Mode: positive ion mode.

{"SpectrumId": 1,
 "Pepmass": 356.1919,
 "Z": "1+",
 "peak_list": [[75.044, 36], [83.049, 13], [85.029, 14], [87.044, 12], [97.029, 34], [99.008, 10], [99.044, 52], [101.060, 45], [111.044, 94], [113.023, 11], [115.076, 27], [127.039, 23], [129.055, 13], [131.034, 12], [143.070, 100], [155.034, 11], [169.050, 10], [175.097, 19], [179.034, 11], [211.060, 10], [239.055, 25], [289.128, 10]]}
Likely formula C14H26O9 ([M+NH4]+, ion C14H30NO9+). Class: Organooxygen compounds. It comes off at 3.1 min.
Peak formulas, by exact mass: m/z 75.044 C3H7O2+; m/z 83.049 C5H7O+; m/z 85.029 C4H5O2+; m/z 87.044 C4H7O2+; m/z 97.029 C5H5O2+; m/z 99.008 C4H3O3+; m/z 99.044 C5H7O2+; m/z 101.060 C5H9O2+; m/z 111.044 C6H7O2+; m/z 113.023 C5H5O3+; m/z 115.076 C6H11O2+; m/z 127.039 C6H7O3+; m/z 129.055 C6H9O3+; m/z 131.034 C5H7O4+; m/z 143.070 C7H11O3+; m/z 155.034 C7H7O4+; m/z 169.050 C8H9O4+; m/z 175.097 C8H15O4+; m/z 179.034 C9H7O4+; m/z 289.128 C13H21O7+ (loss of CH9NO2)

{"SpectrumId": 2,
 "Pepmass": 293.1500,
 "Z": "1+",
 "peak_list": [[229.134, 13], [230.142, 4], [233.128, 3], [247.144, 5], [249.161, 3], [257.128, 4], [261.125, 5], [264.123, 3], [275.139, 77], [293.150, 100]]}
Ion formula C15H21N2O4+; adduct and structure open. It comes off at 3.4 min.
Peak formulas, by exact mass: m/z 229.134 C14H17N2O+ (loss of CH2O2 + H2O); m/z 233.128 C13H17N2O2+ (loss of C2H4O2); m/z 247.144 C14H19N2O2+ (loss of CH2O2); m/z 249.161 C14H21N2O2+ (loss of CO2); m/z 257.128 C15H17N2O2+ (loss of 2 H2O); m/z 264.123 C14H18NO4+ (loss of CH3N); m/z 275.139 C15H19N2O3+ (loss of H2O); m/z 293.150 precursor

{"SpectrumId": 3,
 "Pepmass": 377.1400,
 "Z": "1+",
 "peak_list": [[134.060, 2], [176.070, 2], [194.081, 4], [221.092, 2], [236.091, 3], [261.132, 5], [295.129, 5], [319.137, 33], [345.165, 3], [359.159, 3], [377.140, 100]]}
Unassigned. It comes off at 3.4 min.

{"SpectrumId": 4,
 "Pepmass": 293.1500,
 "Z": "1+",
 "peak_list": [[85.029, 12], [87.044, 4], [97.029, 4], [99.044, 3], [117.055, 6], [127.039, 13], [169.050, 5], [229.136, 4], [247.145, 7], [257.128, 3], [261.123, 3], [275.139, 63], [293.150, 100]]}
Ion formula C15H21N2O4+; adduct and structure open. It comes off at 3.5 min.
Peak formulas, by exact mass: m/z 85.029 C4H5O2+; m/z 87.044 C4H7O2+; m/z 97.029 C5H5O2+; m/z 99.044 C5H7O2+; m/z 117.055 C5H9O3+; m/z 127.039 C6H7O3+; m/z 169.050 C8H9O4+; m/z 261.123 C14H17N2O3+ (loss of CH4O); m/z 275.139 C15H19N2O3+ (loss of H2O); m/z 293.150 precursor

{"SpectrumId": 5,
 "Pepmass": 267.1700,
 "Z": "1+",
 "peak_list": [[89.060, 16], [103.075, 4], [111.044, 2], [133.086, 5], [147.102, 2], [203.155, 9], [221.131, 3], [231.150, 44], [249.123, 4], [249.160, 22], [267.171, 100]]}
Ion formula C14H23N2O3+; adduct and structure open. It comes off at 3.6 min.
Peak formulas, by exact mass: m/z 103.075 C5H11O2+; m/z 111.044 C6H7O2+; m/z 147.102 C7H15O3+; m/z 203.155 C13H19N2+ (loss of CH2O2 + H2O); m/z 231.150 C14H19N2O+ (loss of 2 H2O); m/z 249.160 C14H21N2O2+ (loss of H2O); m/z 267.171 precursor

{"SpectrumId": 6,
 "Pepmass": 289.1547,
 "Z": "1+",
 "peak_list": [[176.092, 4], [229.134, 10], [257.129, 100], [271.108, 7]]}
No annotation. It comes off at 3.6 min.

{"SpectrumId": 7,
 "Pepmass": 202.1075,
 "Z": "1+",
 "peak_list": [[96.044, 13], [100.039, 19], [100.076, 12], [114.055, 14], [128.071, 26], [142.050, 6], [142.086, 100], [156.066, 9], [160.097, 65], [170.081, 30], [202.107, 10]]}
Ion formula C9H16NO4+; adduct and structure open. It comes off at 3.7 min.
Peak formulas, by exact mass: m/z 96.044 C5H6NO+; m/z 100.039 C4H6NO2+; m/z 100.076 C5H10NO+; m/z 114.055 C5H8NO2+ (loss of C4H8O2); m/z 128.071 C6H10NO2+ (loss of C3H6O2); m/z 142.050 C6H8NO3+ (loss of C3H8O); m/z 142.086 C7H12NO2+ (loss of C2H4O2); m/z 156.066 C7H10NO3+ (loss of C2H6O); m/z 160.097 C7H14NO3+ (loss of C2H2O); m/z 170.081 C8H12NO3+ (loss of CH4O); m/z 202.107 precursor

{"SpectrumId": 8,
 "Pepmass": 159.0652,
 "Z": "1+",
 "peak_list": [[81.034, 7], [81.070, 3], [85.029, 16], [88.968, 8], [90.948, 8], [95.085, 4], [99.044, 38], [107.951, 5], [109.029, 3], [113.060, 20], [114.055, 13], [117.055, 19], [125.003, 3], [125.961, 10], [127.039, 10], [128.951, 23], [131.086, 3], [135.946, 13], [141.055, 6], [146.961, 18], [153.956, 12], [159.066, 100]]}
Ion formula C7H11O4+; adduct and structure open. Possibly formed in the source. It comes off at 3.8 min.
Peak formulas, by exact mass: m/z 81.034 C5H5O+ (loss of C2H6O3); m/z 81.070 C6H9+ (loss of CH2O4); m/z 85.029 C4H5O2+ (loss of C3H6O2); m/z 99.044 C5H7O2+ (loss of C2H4O2); m/z 109.029 C6H5O2+ (loss of CH6O2); m/z 113.060 C6H9O2+ (loss of CH2O2); m/z 117.055 C5H9O3+ (loss of C2H2O); m/z 127.039 C6H7O3+ (loss of CH4O); m/z 141.055 C7H9O3+ (loss of H2O); m/z 159.066 precursor

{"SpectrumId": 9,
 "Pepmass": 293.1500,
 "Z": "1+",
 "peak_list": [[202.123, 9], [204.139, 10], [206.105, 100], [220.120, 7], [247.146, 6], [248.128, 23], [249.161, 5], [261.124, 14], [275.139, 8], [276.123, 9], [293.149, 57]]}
Likely formula C15H20N2O4 ([M+H]+, ion C15H21N2O4+). It comes off at 3.8 min.
Peak formulas, by exact mass: m/z 202.123 C13H16NO+ (loss of C2H5NO3); m/z 204.139 C13H18NO+ (loss of C2H3NO3); m/z 206.105 C11H14N2O2+•; m/z 248.128 C14H18NO3+ (loss of CH3NO); m/z 249.161 C14H21N2O2+ (loss of CO2); m/z 261.124 C14H17N2O3+ (loss of CH4O); m/z 275.139 C15H19N2O3+ (loss of H2O); m/z 276.123 C15H18NO4+ (loss of NH3); m/z 293.149 precursor

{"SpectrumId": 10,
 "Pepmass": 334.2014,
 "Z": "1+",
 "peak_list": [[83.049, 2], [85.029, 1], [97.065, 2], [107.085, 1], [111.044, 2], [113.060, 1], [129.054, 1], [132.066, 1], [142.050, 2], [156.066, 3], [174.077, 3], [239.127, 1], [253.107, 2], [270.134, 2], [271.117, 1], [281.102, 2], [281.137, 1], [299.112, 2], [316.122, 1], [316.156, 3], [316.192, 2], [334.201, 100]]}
Ion formula C19H28NO4+; adduct and structure open. It comes off at 3.8 min.
Peak formulas, by exact mass: m/z 83.049 C5H7O+; m/z 85.029 C4H5O2+; m/z 97.065 C6H9O+; m/z 107.085 C8H11+; m/z 111.044 C6H7O2+; m/z 113.060 C6H9O2+; m/z 129.054 C6H9O3+; m/z 132.066 C5H10NO3+; m/z 142.050 C6H8NO3+; m/z 156.066 C7H10NO3+; m/z 174.077 C7H12NO4+; m/z 239.127 C13H19O4+ (loss of C6H9N); m/z 316.192 C19H26NO3+ (loss of H2O); m/z 334.201 precursor

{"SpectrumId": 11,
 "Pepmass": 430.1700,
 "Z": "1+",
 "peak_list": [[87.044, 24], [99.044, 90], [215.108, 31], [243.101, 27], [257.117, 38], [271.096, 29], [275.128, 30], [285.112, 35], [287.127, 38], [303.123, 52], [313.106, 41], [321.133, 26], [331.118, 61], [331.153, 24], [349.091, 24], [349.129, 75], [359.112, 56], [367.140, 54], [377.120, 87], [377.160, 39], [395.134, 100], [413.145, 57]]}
Likely formula C19H24O10 ([M+NH4]+, ion C19H28NO10+). It comes off at 3.8 min.
Peak formulas, by exact mass: m/z 87.044 C4H7O2+; m/z 99.044 C5H7O2+; m/z 215.108 C14H15O2+; m/z 257.117 C16H17O3+; m/z 271.096 C16H15O4+; m/z 275.128 C16H19O4+; m/z 285.112 C17H17O4+; m/z 287.127 C17H19O4+; m/z 303.123 C17H19O5+; m/z 313.106 C18H17O5+; m/z 321.133 C17H21O6+; m/z 331.118 C18H19O6+ (loss of CH9NO4); m/z 349.129 C18H21O7+ (loss of CH7NO3); m/z 359.112 C19H19O7+ (loss of H9NO3); m/z 367.140 C18H23O8+ (loss of CH5NO2); m/z 395.134 C19H23O9+ (loss of H2O + NH3); m/z 413.145 C19H25O10+ (loss of NH3)

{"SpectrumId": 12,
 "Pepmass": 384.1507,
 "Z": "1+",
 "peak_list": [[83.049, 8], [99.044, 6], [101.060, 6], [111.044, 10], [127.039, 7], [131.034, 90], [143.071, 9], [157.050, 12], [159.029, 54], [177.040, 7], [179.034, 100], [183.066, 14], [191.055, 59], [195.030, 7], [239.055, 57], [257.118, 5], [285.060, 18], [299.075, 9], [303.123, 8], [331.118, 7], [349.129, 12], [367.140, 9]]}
Likely formula C14H22O11 ([M+NH4]+, ion C14H26NO11+). It comes off at 3.9 min.
Peak formulas, by exact mass: m/z 83.049 C5H7O+; m/z 99.044 C5H7O2+; m/z 101.060 C5H9O2+; m/z 111.044 C6H7O2+; m/z 127.039 C6H7O3+; m/z 131.034 C5H7O4+; m/z 143.071 C7H11O3+; m/z 157.050 C7H9O4+; m/z 159.029 C6H7O5+; m/z 177.040 C6H9O6+; m/z 179.034 C9H7O4+; m/z 183.066 C9H11O4+; m/z 191.055 C7H11O6+; m/z 195.030 C9H7O5+; m/z 239.055 C11H11O6+; m/z 285.060 C12H13O8+ (loss of C2H13NO3)

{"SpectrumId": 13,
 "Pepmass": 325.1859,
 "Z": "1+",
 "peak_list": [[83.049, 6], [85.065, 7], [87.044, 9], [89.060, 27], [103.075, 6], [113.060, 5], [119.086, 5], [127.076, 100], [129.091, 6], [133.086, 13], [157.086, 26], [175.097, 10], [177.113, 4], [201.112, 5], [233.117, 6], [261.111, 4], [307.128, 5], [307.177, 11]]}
Likely formula C14H28O8 ([M+H]+, ion C14H29O8+). It comes off at 4.0 min.
Peak formulas, by exact mass: m/z 83.049 C5H7O+; m/z 85.065 C5H9O+; m/z 87.044 C4H7O2+; m/z 89.060 C4H9O2+; m/z 103.075 C5H11O2+; m/z 113.060 C6H9O2+; m/z 119.086 C9H11+; m/z 127.076 C7H11O2+; m/z 129.091 C7H13O2+; m/z 133.086 C6H13O3+; m/z 157.086 C8H13O3+; m/z 175.097 C8H15O4+; m/z 177.113 C8H17O4+

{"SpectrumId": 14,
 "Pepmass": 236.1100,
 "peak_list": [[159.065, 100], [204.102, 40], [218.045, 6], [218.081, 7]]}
Not annotated. It comes off at 4.1 min.

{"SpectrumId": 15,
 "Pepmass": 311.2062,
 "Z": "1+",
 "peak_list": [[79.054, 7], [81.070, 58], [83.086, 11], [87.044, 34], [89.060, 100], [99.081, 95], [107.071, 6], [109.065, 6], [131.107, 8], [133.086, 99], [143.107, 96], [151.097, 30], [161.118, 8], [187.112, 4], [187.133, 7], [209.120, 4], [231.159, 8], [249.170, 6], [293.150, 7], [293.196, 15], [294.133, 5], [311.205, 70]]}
Likely formula C14H30O7 ([M+H]+, ion C14H31O7+). It comes off at 4.2 min.
Peak formulas, by exact mass: m/z 79.054 C6H7+; m/z 81.070 C6H9+; m/z 83.086 C6H11+; m/z 87.044 C4H7O2+; m/z 89.060 C4H9O2+; m/z 99.081 C6H11O+; m/z 107.071 C4H11O3+; m/z 109.065 C7H9O+; m/z 131.107 C7H15O2+; m/z 133.086 C6H13O3+; m/z 143.107 C8H15O2+; m/z 151.097 C6H15O4+; m/z 161.118 C8H17O3+; m/z 231.159 C12H23O4+ (loss of C2H8O3); m/z 249.170 C12H25O5+ (loss of C2H6O2); m/z 293.196 C14H29O6+ (loss of H2O); m/z 311.205 precursor

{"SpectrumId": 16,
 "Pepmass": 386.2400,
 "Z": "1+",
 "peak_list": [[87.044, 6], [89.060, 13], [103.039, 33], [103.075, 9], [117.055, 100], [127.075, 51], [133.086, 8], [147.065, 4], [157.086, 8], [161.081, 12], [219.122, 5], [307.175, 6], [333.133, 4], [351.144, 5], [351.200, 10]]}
Likely formula C16H32O9 ([M+NH4]+, ion C16H36NO9+). It comes off at 4.2 min.
Peak formulas, by exact mass: m/z 87.044 C4H7O2+; m/z 89.060 C4H9O2+; m/z 103.039 C4H7O3+; m/z 103.075 C5H11O2+; m/z 117.055 C5H9O3+; m/z 127.075 C7H11O2+; m/z 133.086 C6H13O3+; m/z 147.065 C6H11O4+; m/z 157.086 C8H13O3+; m/z 161.081 C7H13O4+; m/z 307.175 C14H27O7+ (loss of C2H9NO2)

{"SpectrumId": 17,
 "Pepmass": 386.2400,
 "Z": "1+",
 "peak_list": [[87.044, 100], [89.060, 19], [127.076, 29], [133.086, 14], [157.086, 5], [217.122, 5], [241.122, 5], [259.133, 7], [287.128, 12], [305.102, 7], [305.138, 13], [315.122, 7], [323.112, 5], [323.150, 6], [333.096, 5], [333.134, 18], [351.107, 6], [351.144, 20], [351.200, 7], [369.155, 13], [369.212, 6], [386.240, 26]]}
Likely formula C16H32O9 ([M+NH4]+, ion C16H36NO9+). It comes off at 4.3 min.
Peak formulas, by exact mass: m/z 87.044 C4H7O2+; m/z 89.060 C4H9O2+; m/z 127.076 C7H11O2+; m/z 133.086 C6H13O3+; m/z 157.086 C8H13O3+; m/z 369.212 C16H33O9+ (loss of NH3); m/z 386.240 precursor

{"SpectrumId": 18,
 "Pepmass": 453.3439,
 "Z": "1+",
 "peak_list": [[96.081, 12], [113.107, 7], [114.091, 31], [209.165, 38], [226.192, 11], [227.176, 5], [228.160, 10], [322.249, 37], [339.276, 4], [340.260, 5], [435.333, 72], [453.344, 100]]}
Ion formula C24H45N4O4+; adduct and structure open. Class: Lactams. It comes off at 4.4 min.
Peak formulas, by exact mass: m/z 96.081 C6H10N+; m/z 113.107 C6H13N2+; m/z 114.091 C6H12NO+; m/z 209.165 C12H21N2O+; m/z 226.192 C12H24N3O+; m/z 227.176 C12H23N2O2+; m/z 228.160 C12H22NO3+; m/z 322.249 C18H32N3O2+; m/z 339.276 C18H35N4O2+; m/z 340.260 C18H34N3O3+; m/z 435.333 C24H43N4O3+ (loss of H2O); m/z 453.344 precursor

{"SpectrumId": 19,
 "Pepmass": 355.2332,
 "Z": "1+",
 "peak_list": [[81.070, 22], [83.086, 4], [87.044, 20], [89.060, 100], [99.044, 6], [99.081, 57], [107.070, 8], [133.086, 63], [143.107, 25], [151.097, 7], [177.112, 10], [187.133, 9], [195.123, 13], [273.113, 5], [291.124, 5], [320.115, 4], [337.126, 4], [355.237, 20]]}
Likely formula C16H34O8 ([M+H]+, ion C16H35O8+). It comes off at 4.4 min.
Peak formulas, by exact mass: m/z 81.070 C6H9+; m/z 83.086 C6H11+; m/z 87.044 C4H7O2+; m/z 89.060 C4H9O2+; m/z 99.044 C5H7O2+; m/z 99.081 C6H11O+; m/z 107.070 C4H11O3+; m/z 133.086 C6H13O3+; m/z 143.107 C8H15O2+; m/z 151.097 C6H15O4+; m/z 177.112 C8H17O4+; m/z 187.133 C10H19O3+; m/z 195.123 C8H19O5+; m/z 355.237 precursor

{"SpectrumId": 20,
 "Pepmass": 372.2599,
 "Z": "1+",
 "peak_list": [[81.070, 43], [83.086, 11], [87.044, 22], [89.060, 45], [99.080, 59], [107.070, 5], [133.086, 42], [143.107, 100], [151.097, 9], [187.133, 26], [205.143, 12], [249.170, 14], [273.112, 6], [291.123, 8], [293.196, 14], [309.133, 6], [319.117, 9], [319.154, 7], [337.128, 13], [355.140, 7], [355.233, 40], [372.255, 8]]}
Likely formula C16H34O8 ([M+NH4]+, ion C16H38NO8+). It comes off at 4.5 min.
Peak formulas, by exact mass: m/z 81.070 C6H9+; m/z 83.086 C6H11+; m/z 87.044 C4H7O2+; m/z 89.060 C4H9O2+; m/z 99.080 C6H11O+; m/z 107.070 C4H11O3+; m/z 133.086 C6H13O3+; m/z 143.107 C8H15O2+; m/z 151.097 C6H15O4+; m/z 187.133 C10H19O3+; m/z 293.196 C14H29O6+ (loss of C2H9NO2); m/z 355.233 C16H35O8+ (loss of NH3); m/z 372.255 precursor

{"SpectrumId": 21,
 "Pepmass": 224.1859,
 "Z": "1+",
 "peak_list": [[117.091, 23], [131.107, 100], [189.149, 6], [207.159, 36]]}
Likely formula C10H22O4 ([M+NH4]+, ion C10H26NO4+). Class: Organooxygen compounds. It comes off at 4.5 min.
Peak formulas, by exact mass: m/z 117.091 C6H13O2+; m/z 131.107 C7H15O2+ (loss of C3H11NO2); m/z 189.149 C10H21O3+ (loss of H2O + NH3); m/z 207.159 C10H23O4+ (loss of NH3)
Candidates for C10H22O4 [M+NH4]+, with the chance of each: 8% COCC(C)OCC(C)OCC(C)O; 7% 3-[3-(3-methoxypropoxy)propoxy]propan-1-ol, COCCCOCCCOCCCO; 7% 1-[1-(2-methoxypropoxy)propan-2-yloxy]propan-2-ol, COC(C)COCC(C)OCC(C)O; 3% 1-[2-(2-methoxypropoxy)propoxy]propan-2-ol, COC(C)COC(C)COCC(C)O; 75% not listed

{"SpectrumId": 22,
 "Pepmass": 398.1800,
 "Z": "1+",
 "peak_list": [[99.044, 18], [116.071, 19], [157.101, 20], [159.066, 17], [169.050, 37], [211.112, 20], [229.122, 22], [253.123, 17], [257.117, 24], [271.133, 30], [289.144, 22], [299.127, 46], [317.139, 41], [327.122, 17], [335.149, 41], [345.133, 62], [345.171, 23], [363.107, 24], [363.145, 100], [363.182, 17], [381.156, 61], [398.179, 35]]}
Likely formula C19H24O8 ([M+NH4]+, ion C19H28NO8+). It comes off at 4.6 min.
Peak formulas, by exact mass: m/z 99.044 C5H7O2+; m/z 157.101 C12H13+; m/z 159.066 C7H11O4+; m/z 169.050 C8H9O4+; m/z 211.112 C15H15O+; m/z 229.122 C15H17O2+; m/z 253.123 C17H17O2+; m/z 257.117 C16H17O3+; m/z 271.133 C17H19O3+; m/z 289.144 C17H21O4+; m/z 299.127 C18H19O4+ (loss of CH9NO4); m/z 317.139 C18H21O5+ (loss of CH7NO3); m/z 327.122 C19H19O5+ (loss of H9NO3); m/z 335.149 C18H23O6+ (loss of CH5NO2); m/z 345.133 C19H21O6+ (loss of 2 H2O + NH3); m/z 363.145 C19H23O7+ (loss of H2O + NH3); m/z 381.156 C19H25O8+ (loss of NH3); m/z 398.179 precursor

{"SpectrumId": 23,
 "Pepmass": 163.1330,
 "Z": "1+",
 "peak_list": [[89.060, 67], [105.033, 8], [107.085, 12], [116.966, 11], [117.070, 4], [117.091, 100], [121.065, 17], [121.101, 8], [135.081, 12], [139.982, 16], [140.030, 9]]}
Likely formula C8H18O3 ([M+H]+, ion C8H19O3+). It comes off at 4.6 min.
Peak formulas, by exact mass: m/z 89.060 C4H9O2+ (loss of C4H10O); m/z 117.091 C6H13O2+ (loss of C2H6O)
Candidates for C8H18O3 [M+H]+, with the chance of each: 31% Diethylene glycol diethyl ether, CCOCCOCCOCC; 12% 2,2-diethoxy-1-methoxypropane, CCOC(C)(COC)OCC; 5% 1,1,2-triethoxyethane, CCOCC(OCC)OCC; 3% 1,1-diethoxy-3-methoxypropane, CCOC(CCOC)OCC; 3% 1,1-diethoxy-2-methoxypropane, CCOC(OCC)C(C)OC; 46% not listed

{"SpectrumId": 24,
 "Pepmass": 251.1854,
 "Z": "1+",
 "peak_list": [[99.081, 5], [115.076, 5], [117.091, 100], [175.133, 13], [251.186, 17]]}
Likely formula C12H26O5 ([M+H]+, ion C12H27O5+). Class: Organooxygen compounds. It comes off at 4.6 min.
Peak formulas, by exact mass: m/z 99.081 C6H11O+; m/z 115.076 C6H11O2+; m/z 117.091 C6H13O2+; m/z 175.133 C9H19O3+ (loss of C3H8O2); m/z 251.186 precursor
Candidates for C12H26O5 [M+H]+, with the chance of each: 29% CC(O)COCC(C)OC(C)COCC(C)O; 18% Tetrapropylene glycol, CC(O)COC(C)COC(C)COC(C)CO; 17% CC(O)COC(C)COCC(C)OCC(C)O; 9% 1-[2-[2-(2-hydroxypropoxy)propoxy]propoxy]propan-2-ol, CC(O)COCC(C)OCC(C)OCC(C)O; 9% 3-[3-[3-(3-hydroxypropoxy)propoxy]propoxy]propan-1-ol, OCCCOCCCOCCCOCCCO; 18% not listed

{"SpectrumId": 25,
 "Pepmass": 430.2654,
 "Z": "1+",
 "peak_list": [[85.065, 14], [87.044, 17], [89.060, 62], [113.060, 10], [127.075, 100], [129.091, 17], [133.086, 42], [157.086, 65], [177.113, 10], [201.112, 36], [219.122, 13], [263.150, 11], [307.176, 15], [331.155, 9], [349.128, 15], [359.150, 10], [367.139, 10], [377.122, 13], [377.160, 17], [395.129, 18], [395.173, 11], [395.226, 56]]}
Likely formula C18H36O10 ([M+NH4]+, ion C18H40NO10+). It comes off at 4.6 min.
Peak formulas, by exact mass: m/z 85.065 C5H9O+; m/z 87.044 C4H7O2+; m/z 89.060 C4H9O2+; m/z 113.060 C6H9O2+; m/z 127.075 C7H11O2+; m/z 129.091 C7H13O2+; m/z 133.086 C6H13O3+; m/z 157.086 C8H13O3+; m/z 177.113 C8H17O4+; m/z 201.112 C10H17O4+

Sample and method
Species named by the depositors: Coral reef
Sample: material: seawater exudate (dissolved organic matter); setting: coral reef, Mo'orea (mesocosm incubation)
Data set: IIN - Coral Reef Metabolites Moorea
